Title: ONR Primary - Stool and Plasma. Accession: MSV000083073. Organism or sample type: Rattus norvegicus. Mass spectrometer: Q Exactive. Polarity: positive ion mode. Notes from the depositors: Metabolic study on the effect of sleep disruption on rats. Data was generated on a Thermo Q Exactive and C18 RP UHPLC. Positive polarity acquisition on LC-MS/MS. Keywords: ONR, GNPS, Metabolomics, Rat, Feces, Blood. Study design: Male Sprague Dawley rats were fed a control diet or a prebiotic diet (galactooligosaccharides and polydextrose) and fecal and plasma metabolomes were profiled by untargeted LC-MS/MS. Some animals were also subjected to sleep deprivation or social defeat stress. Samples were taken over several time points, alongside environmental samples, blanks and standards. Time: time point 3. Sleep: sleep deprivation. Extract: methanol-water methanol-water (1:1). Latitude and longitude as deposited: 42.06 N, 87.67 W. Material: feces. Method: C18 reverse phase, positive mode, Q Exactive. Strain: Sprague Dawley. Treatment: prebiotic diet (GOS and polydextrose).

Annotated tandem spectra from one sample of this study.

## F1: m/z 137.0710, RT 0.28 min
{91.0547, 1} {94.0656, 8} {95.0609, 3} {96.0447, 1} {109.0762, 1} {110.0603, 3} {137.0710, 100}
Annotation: The ion is C7H9N2O+.
Assigned peaks: 94.0656 C6H8N+ (HNCO lost); 95.0609 C5H7N2+ (C2H2O lost); 96.0447 C5H6NO+ (C2H3N lost); 109.0762 C6H9N2+ (CO lost); 110.0603 C6H8NO+ (HCN lost); 137.0710 precursor

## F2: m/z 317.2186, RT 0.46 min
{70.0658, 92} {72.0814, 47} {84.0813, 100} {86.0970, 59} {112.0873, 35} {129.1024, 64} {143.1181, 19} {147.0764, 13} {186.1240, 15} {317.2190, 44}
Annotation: Likely formula C14H28N4O4 ([M+H]+, ion C14H29N4O4+).
Assigned peaks: 70.0658 C4H8N+; 72.0814 C4H10N+; 84.0813 C5H10N+; 86.0970 C5H12N+; 112.0873 C5H10N3+; 129.1024 C6H13N2O+; 143.1181 C7H15N2O+; 147.0764 C5H11N2O3+; 186.1240 C8H16N3O2+; 317.2190 precursor

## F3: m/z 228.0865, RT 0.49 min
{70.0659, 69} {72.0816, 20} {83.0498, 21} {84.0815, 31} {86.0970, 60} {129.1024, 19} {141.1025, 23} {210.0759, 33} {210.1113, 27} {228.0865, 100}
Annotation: The ion is C10H14NO5+.
Assigned peaks: 70.0659 C4H8N+; 72.0816 C4H10N+; 83.0498 C5H7O+; 84.0815 C5H10N+; 210.0759 C10H12NO4+ (H2O lost); 228.0865 precursor

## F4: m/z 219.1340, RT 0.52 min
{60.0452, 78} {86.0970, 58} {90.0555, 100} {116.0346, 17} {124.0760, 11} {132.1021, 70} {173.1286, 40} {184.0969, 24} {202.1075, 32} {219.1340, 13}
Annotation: Likely formula C9H18N2O4 ([M+H]+, ion C9H19N2O4+). Likely class: Carboxylic acids and derivatives.
Assigned peaks: 60.0452 C2H6NO+; 86.0970 C5H12N+; 90.0555 C3H8NO2+; 116.0346 C4H6NO3+; 124.0760 C7H10NO+ (C2H9NO3 lost); 132.1021 C6H14NO2+ (C3H5NO2 lost); 173.1286 C8H17N2O2+ (CH2O2 lost); 184.0969 C9H14NO3+ (H2O + NH3 lost); 202.1075 C9H16NO4+ (NH3 lost); 219.1340 precursor
Structure candidates for C9H18N2O4 [M+H]+, most likely first: Pantothenamide, CC(C)(CO)C(O)C(=O)NCCC(N)=O, p=0.47; CC(C)(CN)C(O)C(=O)NCCC(=O)O, p=0.04; none of these, p=0.49

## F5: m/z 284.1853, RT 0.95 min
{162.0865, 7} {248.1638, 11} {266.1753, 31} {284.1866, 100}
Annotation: The ion is C15H26NO4+.
Assigned peaks: 266.1753 C15H24NO3+ (H2O lost); 284.1866 precursor
